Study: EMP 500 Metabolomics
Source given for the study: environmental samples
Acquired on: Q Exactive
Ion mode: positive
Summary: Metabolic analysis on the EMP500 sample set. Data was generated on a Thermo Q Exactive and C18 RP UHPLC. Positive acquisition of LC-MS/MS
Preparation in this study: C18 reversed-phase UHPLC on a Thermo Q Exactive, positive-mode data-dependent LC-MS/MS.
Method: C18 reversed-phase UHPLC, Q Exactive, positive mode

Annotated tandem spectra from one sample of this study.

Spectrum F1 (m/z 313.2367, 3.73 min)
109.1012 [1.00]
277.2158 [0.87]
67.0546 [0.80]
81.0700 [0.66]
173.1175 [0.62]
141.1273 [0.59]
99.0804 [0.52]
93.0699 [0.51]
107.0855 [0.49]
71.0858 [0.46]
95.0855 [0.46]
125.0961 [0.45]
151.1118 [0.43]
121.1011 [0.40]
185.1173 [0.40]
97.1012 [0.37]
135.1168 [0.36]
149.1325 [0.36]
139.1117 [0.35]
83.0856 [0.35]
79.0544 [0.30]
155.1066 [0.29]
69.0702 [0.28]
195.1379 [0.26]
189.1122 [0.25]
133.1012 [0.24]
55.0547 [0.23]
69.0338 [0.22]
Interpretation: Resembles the [M+H]+ spectrum of FA 18:2;O (m/z 297.2424); the precursor differs by +O. So [M+H]+ of C18H32O4. Likely change: an extra oxygen (hydroxylated or oxidized form). The scaffold is a hypothesis.
Fragment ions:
277.2158: C18H29O2+
189.1122: C9H17O4+
155.1066: C9H15O2+
151.1118: C10H15O+
149.1325: C11H17+
139.1117: C9H15O+
135.1168: C10H15+
133.1012: C10H13+
125.0961: C8H13O+
109.1012: C8H13+
107.0855: C8H11+
99.0804: C6H11O+
97.1012: C7H13+
95.0855: C7H11+
93.0699: C7H9+
83.0856: C6H11+
81.0700: C6H9+
79.0544: C6H7+
71.0858: C5H11+
69.0702: C5H9+
69.0338: C4H5O+
67.0546: C5H7+
55.0547: C4H7+

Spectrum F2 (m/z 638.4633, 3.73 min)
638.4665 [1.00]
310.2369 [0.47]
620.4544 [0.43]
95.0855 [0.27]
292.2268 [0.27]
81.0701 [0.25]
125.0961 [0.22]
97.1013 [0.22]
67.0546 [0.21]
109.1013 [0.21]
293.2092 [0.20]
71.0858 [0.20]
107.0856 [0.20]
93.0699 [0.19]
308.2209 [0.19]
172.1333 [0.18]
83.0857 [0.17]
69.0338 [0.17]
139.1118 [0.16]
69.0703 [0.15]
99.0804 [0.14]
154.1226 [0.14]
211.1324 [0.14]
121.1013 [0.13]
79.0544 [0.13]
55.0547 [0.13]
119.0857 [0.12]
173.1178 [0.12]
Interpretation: Best ion formula, uncertain: C36H64NO8+.
Fragment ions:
638.4665: precursor
620.4544: C36H62NO7+
310.2369: C18H32NO3+
308.2209: C18H30NO3+
292.2268: C18H30NO2+
211.1324: C12H19O3+
173.1178: C9H17O3+
172.1333: C9H18NO2+
154.1226: C9H16NO+
139.1118: C9H15O+
125.0961: C8H13O+
119.0857: C9H11+
109.1013: C8H13+
107.0856: C8H11+
99.0804: C6H11O+
97.1013: C7H13+
95.0855: C7H11+
93.0699: C7H9+
83.0857: C6H11+
81.0701: C6H9+
79.0544: C6H7+
71.0858: C5H11+
69.0703: C5H9+
69.0338: C4H5O+
67.0546: C5H7+
55.0547: C4H7+

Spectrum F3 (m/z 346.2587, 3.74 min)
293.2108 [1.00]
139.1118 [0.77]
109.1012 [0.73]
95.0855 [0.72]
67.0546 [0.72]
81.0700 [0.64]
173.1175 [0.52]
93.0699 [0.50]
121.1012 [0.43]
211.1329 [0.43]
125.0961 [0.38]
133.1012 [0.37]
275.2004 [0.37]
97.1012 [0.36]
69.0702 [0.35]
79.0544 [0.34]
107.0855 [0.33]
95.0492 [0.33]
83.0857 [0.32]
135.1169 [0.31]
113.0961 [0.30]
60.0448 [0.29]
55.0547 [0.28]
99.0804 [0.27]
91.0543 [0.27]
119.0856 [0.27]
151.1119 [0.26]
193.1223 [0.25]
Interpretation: Ion formula C18H36NO5+; adduct and structure open.
Fragment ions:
293.2108: C18H29O3+
275.2004: C18H27O2+
173.1175: C9H17O3+
151.1119: C10H15O+
139.1118: C9H15O+
135.1169: C10H15+
133.1012: C10H13+
125.0961: C8H13O+
119.0856: C9H11+
113.0961: C7H13O+
109.1012: C8H13+
107.0855: C8H11+
99.0804: C6H11O+
97.1012: C7H13+
95.0855: C7H11+
95.0492: C6H7O+
93.0699: C7H9+
91.0543: C7H7+
83.0857: C6H11+
81.0700: C6H9+
79.0544: C6H7+
69.0702: C5H9+
67.0546: C5H7+
55.0547: C4H7+

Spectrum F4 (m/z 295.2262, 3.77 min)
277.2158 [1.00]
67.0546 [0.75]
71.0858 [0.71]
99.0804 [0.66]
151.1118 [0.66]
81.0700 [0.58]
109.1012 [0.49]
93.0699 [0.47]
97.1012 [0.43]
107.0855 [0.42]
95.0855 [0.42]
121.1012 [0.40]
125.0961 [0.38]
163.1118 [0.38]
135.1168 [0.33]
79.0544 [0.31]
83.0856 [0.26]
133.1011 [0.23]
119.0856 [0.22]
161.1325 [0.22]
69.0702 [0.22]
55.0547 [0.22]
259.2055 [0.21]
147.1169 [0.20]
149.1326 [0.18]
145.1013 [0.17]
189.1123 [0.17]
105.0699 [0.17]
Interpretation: Ion formula C18H31O3+; adduct and structure open. Class: Fatty Acyls.
Fragment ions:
277.2158: C18H29O2+
259.2055: C18H27O+
163.1118: C11H15O+
161.1325: C12H17+
151.1118: C10H15O+
149.1326: C11H17+
147.1169: C11H15+
145.1013: C11H13+
135.1168: C10H15+
133.1011: C10H13+
125.0961: C8H13O+
119.0856: C9H11+
109.1012: C8H13+
107.0855: C8H11+
105.0699: C8H9+
99.0804: C6H11O+
97.1012: C7H13+
95.0855: C7H11+
93.0699: C7H9+
83.0856: C6H11+
81.0700: C6H9+
79.0544: C6H7+
71.0858: C5H11+
69.0702: C5H9+
67.0546: C5H7+
55.0547: C4H7+

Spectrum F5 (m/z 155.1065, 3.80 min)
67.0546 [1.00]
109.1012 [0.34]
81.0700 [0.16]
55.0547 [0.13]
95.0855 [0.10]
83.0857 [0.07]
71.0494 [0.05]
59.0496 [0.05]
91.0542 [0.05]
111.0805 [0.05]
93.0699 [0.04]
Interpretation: Ion formula C9H15O2+; adduct and structure open.
Fragment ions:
111.0805: C7H11O+
109.1012: C8H13+
95.0855: C7H11+
93.0699: C7H9+
91.0542: C7H7+
83.0857: C6H11+
81.0700: C6H9+
71.0494: C4H7O+
67.0546: C5H7+
59.0496: C3H7O+
55.0547: C4H7+

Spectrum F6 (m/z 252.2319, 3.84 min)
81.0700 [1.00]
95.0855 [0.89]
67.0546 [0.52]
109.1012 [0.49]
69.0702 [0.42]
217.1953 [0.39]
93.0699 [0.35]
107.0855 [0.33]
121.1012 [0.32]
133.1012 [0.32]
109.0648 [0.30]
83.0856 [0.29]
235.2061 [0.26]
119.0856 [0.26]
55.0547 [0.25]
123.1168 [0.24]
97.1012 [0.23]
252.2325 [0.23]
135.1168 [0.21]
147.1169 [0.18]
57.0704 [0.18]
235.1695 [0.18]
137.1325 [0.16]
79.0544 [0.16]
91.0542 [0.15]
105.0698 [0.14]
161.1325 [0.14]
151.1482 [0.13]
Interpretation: Ion formula C16H30NO+; adduct and structure open. Class: Fatty Acyls.
Fragment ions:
252.2325: precursor
235.2061: C16H27O+
217.1953: C16H25+
151.1482: C11H19+
137.1325: C10H17+
135.1168: C10H15+
133.1012: C10H13+
123.1168: C9H15+
119.0856: C9H11+
109.1012: C8H13+
109.0648: C7H9O+
107.0855: C8H11+
105.0698: C8H9+
97.1012: C7H13+
95.0855: C7H11+
93.0699: C7H9+
91.0542: C7H7+
83.0856: C6H11+
81.0700: C6H9+
79.0544: C6H7+
69.0702: C5H9+
67.0546: C5H7+
57.0704: C4H9+
55.0547: C4H7+

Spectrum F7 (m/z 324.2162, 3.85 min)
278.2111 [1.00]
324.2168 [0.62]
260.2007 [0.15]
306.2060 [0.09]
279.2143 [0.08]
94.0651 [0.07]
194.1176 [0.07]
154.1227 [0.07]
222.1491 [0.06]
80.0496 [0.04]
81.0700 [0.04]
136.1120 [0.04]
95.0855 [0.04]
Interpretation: Likely formula C18H29NO4 ([M+H]+, ion C18H30NO4+). Class: Carboxylic acids and derivatives.
Fragment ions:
324.2168: precursor
306.2060: C18H28NO3+
278.2111: C17H28NO2+
260.2007: C17H26NO+
222.1491: C13H20NO2+
194.1176: C11H16NO2+
154.1227: C9H16NO+
136.1120: C9H14N+
95.0855: C7H11+
94.0651: C6H8N+
81.0700: C6H9+
80.0496: C5H6N+

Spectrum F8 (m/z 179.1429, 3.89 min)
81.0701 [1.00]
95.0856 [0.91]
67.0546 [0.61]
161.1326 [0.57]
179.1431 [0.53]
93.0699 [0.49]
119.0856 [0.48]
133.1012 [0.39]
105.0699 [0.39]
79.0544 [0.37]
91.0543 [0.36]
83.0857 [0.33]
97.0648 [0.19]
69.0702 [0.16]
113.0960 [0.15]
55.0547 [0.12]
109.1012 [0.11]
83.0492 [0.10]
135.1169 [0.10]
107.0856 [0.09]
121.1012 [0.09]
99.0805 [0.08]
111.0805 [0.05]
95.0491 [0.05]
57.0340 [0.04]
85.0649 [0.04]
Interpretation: Ion formula C12H19O+; adduct and structure open.
Fragment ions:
179.1431: precursor
161.1326: C12H17+
135.1169: C10H15+
133.1012: C10H13+
119.0856: C9H11+
113.0960: C7H13O+
111.0805: C7H11O+
109.1012: C8H13+
107.0856: C8H11+
105.0699: C8H9+
99.0805: C6H11O+
97.0648: C6H9O+
95.0856: C7H11+
95.0491: C6H7O+
93.0699: C7H9+
91.0543: C7H7+
85.0649: C5H9O+
83.0857: C6H11+
83.0492: C5H7O+
81.0701: C6H9+
79.0544: C6H7+
69.0702: C5H9+
67.0546: C5H7+
57.0340: C3H5O+
55.0547: C4H7+

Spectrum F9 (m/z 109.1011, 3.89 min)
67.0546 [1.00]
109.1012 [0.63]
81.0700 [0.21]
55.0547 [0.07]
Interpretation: Ion formula C8H13+; adduct and structure open. Co-elutes with F6, which gives this ion as a fragment: possibly formed in the source.
Fragment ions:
109.1012: precursor
81.0700: C6H9+
67.0546: C5H7+
55.0547: C4H7+

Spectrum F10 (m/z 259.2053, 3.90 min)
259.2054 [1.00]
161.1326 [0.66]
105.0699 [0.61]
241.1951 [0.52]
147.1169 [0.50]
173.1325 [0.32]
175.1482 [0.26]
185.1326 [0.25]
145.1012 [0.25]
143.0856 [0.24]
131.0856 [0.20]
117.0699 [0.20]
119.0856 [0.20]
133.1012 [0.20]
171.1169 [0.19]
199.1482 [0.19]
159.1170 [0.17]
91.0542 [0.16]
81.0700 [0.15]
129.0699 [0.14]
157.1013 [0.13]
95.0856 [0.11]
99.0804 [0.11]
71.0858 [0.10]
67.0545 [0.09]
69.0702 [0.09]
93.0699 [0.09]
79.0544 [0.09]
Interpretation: Ion formula C18H27O+; adduct and structure open. Class: Fatty Acyls.
Fragment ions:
259.2054: precursor
241.1951: C18H25+
199.1482: C15H19+
185.1326: C14H17+
175.1482: C13H19+
173.1325: C13H17+
171.1169: C13H15+
161.1326: C12H17+
159.1170: C12H15+
157.1013: C12H13+
147.1169: C11H15+
145.1012: C11H13+
143.0856: C11H11+
133.1012: C10H13+
131.0856: C10H11+
129.0699: C10H9+
119.0856: C9H11+
117.0699: C9H9+
105.0699: C8H9+
99.0804: C6H11O+
95.0856: C7H11+
93.0699: C7H9+
91.0542: C7H7+
81.0700: C6H9+
79.0544: C6H7+
71.0858: C5H11+
69.0702: C5H9+
67.0545: C5H7+

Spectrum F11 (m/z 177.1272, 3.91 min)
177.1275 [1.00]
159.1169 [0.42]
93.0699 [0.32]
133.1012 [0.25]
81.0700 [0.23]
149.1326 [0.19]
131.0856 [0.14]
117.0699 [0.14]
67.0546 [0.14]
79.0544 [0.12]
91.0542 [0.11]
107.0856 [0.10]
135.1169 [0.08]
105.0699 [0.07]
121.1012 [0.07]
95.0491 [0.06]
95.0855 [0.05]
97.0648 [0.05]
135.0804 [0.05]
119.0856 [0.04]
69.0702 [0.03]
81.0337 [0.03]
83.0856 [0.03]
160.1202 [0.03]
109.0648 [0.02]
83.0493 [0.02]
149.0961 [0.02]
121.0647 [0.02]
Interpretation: Ion formula C12H17O+; adduct and structure open.
Fragment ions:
177.1275: precursor
159.1169: C12H15+
149.1326: C11H17+
149.0961: C10H13O+
135.1169: C10H15+
135.0804: C9H11O+
133.1012: C10H13+
131.0856: C10H11+
121.0647: C8H9O+
119.0856: C9H11+
117.0699: C9H9+
109.0648: C7H9O+
107.0856: C8H11+
105.0699: C8H9+
97.0648: C6H9O+
95.0855: C7H11+
95.0491: C6H7O+
93.0699: C7H9+
91.0542: C7H7+
83.0856: C6H11+
83.0493: C5H7O+
81.0700: C6H9+
81.0337: C5H5O+
79.0544: C6H7+
69.0702: C5H9+
67.0546: C5H7+

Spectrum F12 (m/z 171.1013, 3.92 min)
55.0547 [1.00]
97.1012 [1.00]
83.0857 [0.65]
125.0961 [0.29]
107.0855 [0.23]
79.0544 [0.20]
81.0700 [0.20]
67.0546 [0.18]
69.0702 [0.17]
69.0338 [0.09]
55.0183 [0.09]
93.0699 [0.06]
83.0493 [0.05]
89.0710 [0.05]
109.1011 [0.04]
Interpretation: Ion formula C9H15O3+; adduct and structure open. Class: Lactones.
Fragment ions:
125.0961: C8H13O+
109.1011: C8H13+
107.0855: C8H11+
97.1012: C7H13+
93.0699: C7H9+
83.0857: C6H11+
83.0493: C5H7O+
81.0700: C6H9+
79.0544: C6H7+
69.0702: C5H9+
69.0338: C4H5O+
67.0546: C5H7+
55.0547: C4H7+
55.0183: C3H3O+

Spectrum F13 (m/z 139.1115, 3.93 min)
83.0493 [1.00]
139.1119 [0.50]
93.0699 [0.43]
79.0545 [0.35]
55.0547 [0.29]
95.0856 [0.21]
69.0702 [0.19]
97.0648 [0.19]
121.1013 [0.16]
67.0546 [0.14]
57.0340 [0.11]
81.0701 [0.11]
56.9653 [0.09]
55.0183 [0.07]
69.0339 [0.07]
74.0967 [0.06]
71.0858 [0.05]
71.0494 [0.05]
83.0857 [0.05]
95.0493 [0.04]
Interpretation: Ion formula C9H15O+; adduct and structure open.
Fragment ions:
139.1119: precursor
97.0648: C6H9O+
95.0856: C7H11+
95.0493: C6H7O+
93.0699: C7H9+
83.0857: C6H11+
83.0493: C5H7O+
81.0701: C6H9+
79.0545: C6H7+
71.0858: C5H11+
71.0494: C4H7O+
69.0702: C5H9+
69.0339: C4H5O+
67.0546: C5H7+
57.0340: C3H5O+
55.0547: C4H7+
55.0183: C3H3O+

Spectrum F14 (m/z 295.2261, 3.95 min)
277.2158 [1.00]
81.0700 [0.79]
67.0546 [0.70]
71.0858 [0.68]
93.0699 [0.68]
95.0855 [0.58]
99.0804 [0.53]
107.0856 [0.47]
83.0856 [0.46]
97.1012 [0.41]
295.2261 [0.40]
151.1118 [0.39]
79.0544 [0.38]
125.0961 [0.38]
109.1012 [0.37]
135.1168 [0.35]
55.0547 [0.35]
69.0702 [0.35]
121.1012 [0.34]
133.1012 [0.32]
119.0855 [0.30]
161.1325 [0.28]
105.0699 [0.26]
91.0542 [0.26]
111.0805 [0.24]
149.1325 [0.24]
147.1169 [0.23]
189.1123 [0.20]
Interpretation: Ion formula C18H31O3+; adduct and structure open.
Fragment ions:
295.2261: precursor
277.2158: C18H29O2+
161.1325: C12H17+
151.1118: C10H15O+
149.1325: C11H17+
147.1169: C11H15+
135.1168: C10H15+
133.1012: C10H13+
125.0961: C8H13O+
119.0855: C9H11+
111.0805: C7H11O+
109.1012: C8H13+
107.0856: C8H11+
105.0699: C8H9+
99.0804: C6H11O+
97.1012: C7H13+
95.0855: C7H11+
93.0699: C7H9+
91.0542: C7H7+
83.0856: C6H11+
81.0700: C6H9+
79.0544: C6H7+
71.0858: C5H11+
69.0702: C5H9+
67.0546: C5H7+
55.0547: C4H7+

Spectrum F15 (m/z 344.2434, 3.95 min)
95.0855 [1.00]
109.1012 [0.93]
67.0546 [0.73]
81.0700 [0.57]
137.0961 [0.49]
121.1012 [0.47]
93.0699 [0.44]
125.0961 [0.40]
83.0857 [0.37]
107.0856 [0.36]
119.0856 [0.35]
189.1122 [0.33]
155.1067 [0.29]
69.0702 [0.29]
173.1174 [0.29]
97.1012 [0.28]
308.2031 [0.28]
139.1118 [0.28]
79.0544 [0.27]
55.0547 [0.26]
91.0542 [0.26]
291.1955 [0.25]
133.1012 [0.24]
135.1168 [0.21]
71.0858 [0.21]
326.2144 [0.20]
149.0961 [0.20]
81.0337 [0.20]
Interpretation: Ion formula C18H34NO5+; adduct and structure open. This ion alone may not settle the call.
Fragment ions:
291.1955: C18H27O3+
189.1122: C9H17O4+
173.1174: C9H17O3+
155.1067: C9H15O2+
149.0961: C10H13O+
139.1118: C9H15O+
137.0961: C9H13O+
135.1168: C10H15+
133.1012: C10H13+
125.0961: C8H13O+
119.0856: C9H11+
109.1012: C8H13+
107.0856: C8H11+
97.1012: C7H13+
95.0855: C7H11+
93.0699: C7H9+
91.0542: C7H7+
83.0857: C6H11+
81.0700: C6H9+
81.0337: C5H5O+
79.0544: C6H7+
71.0858: C5H11+
69.0702: C5H9+
67.0546: C5H7+
55.0547: C4H7+

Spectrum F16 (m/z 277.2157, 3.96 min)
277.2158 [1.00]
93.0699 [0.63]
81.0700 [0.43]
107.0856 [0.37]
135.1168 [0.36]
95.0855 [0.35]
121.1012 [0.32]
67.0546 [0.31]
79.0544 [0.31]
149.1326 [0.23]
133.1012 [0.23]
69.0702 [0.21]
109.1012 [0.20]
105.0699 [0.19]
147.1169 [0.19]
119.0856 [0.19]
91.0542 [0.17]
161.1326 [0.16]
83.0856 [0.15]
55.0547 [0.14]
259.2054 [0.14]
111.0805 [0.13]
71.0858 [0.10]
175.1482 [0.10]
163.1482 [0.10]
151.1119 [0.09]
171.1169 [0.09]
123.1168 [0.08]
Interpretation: Ion formula C18H29O2+; adduct and structure open.
Fragment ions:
277.2158: precursor
259.2054: C18H27O+
175.1482: C13H19+
163.1482: C12H19+
161.1326: C12H17+
151.1119: C10H15O+
149.1326: C11H17+
147.1169: C11H15+
135.1168: C10H15+
133.1012: C10H13+
123.1168: C9H15+
119.0856: C9H11+
111.0805: C7H11O+
109.1012: C8H13+
107.0856: C8H11+
105.0699: C8H9+
95.0855: C7H11+
93.0699: C7H9+
91.0542: C7H7+
83.0856: C6H11+
81.0700: C6H9+
79.0544: C6H7+
71.0858: C5H11+
69.0702: C5H9+
67.0546: C5H7+
55.0547: C4H7+

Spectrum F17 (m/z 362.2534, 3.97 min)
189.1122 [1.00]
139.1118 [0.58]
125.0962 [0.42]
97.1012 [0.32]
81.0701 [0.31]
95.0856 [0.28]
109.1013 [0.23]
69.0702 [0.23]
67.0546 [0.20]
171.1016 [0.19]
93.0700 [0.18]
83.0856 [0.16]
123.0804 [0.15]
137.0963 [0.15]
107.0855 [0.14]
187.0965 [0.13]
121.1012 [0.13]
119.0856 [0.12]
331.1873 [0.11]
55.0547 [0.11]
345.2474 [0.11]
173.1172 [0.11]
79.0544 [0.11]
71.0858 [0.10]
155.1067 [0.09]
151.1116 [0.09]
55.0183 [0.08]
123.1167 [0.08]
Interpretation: Likely formula C18H32O6 ([M+NH4]+, ion C18H36NO6+).
Fragment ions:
189.1122: C9H17O4+
187.0965: C9H15O4+
173.1172: C9H17O3+
171.1016: C9H15O3+
155.1067: C9H15O2+
151.1116: C10H15O+
139.1118: C9H15O+
137.0963: C9H13O+
125.0962: C8H13O+
123.1167: C9H15+
123.0804: C8H11O+
119.0856: C9H11+
109.1013: C8H13+
107.0855: C8H11+
97.1012: C7H13+
95.0856: C7H11+
93.0700: C7H9+
83.0856: C6H11+
81.0701: C6H9+
79.0544: C6H7+
71.0858: C5H11+
69.0702: C5H9+
67.0546: C5H7+
55.0547: C4H7+
55.0183: C3H3O+

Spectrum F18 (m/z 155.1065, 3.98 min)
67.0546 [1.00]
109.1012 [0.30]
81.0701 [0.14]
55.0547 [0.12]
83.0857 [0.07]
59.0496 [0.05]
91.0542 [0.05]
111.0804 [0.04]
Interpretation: Ion formula C9H15O2+; adduct and structure open.
Fragment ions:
111.0804: C7H11O+
109.1012: C8H13+
91.0542: C7H7+
83.0857: C6H11+
81.0701: C6H9+
67.0546: C5H7+
59.0496: C3H7O+
55.0547: C4H7+

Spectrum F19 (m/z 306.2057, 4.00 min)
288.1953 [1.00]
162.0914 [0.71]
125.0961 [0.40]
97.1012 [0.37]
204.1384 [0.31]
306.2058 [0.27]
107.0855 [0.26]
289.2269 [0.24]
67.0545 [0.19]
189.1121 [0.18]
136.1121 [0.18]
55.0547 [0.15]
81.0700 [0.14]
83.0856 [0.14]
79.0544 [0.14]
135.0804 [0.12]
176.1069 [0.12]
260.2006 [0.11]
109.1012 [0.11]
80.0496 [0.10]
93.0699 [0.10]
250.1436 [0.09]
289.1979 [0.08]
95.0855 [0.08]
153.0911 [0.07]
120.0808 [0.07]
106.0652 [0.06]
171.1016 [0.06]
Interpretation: Ion formula C18H28NO3+; adduct and structure open.
Fragment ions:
306.2058: precursor
288.1953: C18H26NO2+
260.2006: C17H26NO+
250.1436: C14H20NO3+
204.1384: C13H18NO+
176.1069: C11H14NO+
171.1016: C9H15O3+
162.0914: C10H12NO+
153.0911: C9H13O2+
136.1121: C9H14N+
135.0804: C9H11O+
125.0961: C8H13O+
120.0808: C8H10N+
109.1012: C8H13+
107.0855: C8H11+
106.0652: C7H8N+
97.1012: C7H13+
95.0855: C7H11+
93.0699: C7H9+
83.0856: C6H11+
81.0700: C6H9+
80.0496: C5H6N+
79.0544: C6H7+
67.0545: C5H7+
55.0547: C4H7+

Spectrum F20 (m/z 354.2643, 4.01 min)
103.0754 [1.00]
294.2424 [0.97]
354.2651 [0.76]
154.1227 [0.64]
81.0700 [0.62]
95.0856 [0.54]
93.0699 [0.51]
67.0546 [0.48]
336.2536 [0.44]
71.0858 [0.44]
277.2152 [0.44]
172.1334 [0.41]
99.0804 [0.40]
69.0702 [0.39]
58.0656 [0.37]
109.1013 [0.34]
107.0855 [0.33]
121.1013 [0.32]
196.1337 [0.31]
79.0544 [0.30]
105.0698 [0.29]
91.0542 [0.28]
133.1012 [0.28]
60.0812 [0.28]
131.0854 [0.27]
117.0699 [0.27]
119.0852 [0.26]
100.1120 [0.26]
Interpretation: Ion formula C20H36NO4+; adduct and structure open.
Fragment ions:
354.2651: precursor
336.2536: C20H34NO3+
294.2424: C18H32NO2+
277.2152: C18H29O2+
196.1337: C11H18NO2+
172.1334: C9H18NO2+
154.1227: C9H16NO+
133.1012: C10H13+
131.0854: C10H11+
119.0852: C9H11+
117.0699: C9H9+
109.1013: C8H13+
107.0855: C8H11+
105.0698: C8H9+
103.0754: C5H11O2+
100.1120: C6H14N+
99.0804: C6H11O+
95.0856: C7H11+
93.0699: C7H9+
91.0542: C7H7+
81.0700: C6H9+
79.0544: C6H7+
71.0858: C5H11+
69.0702: C5H9+
67.0546: C5H7+
60.0812: C3H10N+
58.0656: C3H8N+

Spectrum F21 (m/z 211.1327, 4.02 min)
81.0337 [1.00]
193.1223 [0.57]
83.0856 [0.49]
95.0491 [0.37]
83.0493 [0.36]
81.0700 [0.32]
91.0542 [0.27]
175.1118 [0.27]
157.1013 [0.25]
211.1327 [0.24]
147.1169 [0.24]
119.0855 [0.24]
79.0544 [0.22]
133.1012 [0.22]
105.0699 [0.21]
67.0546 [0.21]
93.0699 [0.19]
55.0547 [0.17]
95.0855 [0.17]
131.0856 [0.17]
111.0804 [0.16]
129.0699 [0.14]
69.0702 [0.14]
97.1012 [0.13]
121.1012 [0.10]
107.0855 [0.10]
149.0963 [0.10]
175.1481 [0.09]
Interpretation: Ion formula C12H19O3+; adduct and structure open.
Fragment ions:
211.1327: precursor
193.1223: C12H17O2+
175.1118: C12H15O+
157.1013: C12H13+
149.0963: C10H13O+
147.1169: C11H15+
133.1012: C10H13+
131.0856: C10H11+
129.0699: C10H9+
119.0855: C9H11+
111.0804: C7H11O+
107.0855: C8H11+
105.0699: C8H9+
97.1012: C7H13+
95.0855: C7H11+
95.0491: C6H7O+
93.0699: C7H9+
91.0542: C7H7+
83.0856: C6H11+
83.0493: C5H7O+
81.0700: C6H9+
81.0337: C5H5O+
79.0544: C6H7+
69.0702: C5H9+
67.0546: C5H7+
55.0547: C4H7+

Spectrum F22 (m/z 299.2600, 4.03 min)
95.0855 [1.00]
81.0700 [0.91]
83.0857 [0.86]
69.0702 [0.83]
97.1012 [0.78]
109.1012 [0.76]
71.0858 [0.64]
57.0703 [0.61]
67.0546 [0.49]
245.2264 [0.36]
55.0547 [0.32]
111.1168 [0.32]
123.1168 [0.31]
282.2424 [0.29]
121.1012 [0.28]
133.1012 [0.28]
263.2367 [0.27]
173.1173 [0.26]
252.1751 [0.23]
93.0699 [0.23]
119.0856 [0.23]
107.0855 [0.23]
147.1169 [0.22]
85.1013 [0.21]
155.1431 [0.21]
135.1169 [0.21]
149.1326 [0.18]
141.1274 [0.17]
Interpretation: Ion formula C18H35O3+; adduct and structure open.
Fragment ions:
263.2367: C18H31O+
245.2264: C18H29+
173.1173: C9H17O3+
155.1431: C10H19O+
149.1326: C11H17+
147.1169: C11H15+
141.1274: C9H17O+
135.1169: C10H15+
133.1012: C10H13+
123.1168: C9H15+
119.0856: C9H11+
111.1168: C8H15+
109.1012: C8H13+
107.0855: C8H11+
97.1012: C7H13+
95.0855: C7H11+
93.0699: C7H9+
85.1013: C6H13+
83.0857: C6H11+
81.0700: C6H9+
71.0858: C5H11+
69.0702: C5H9+
67.0546: C5H7+
57.0703: C4H9+
55.0547: C4H7+
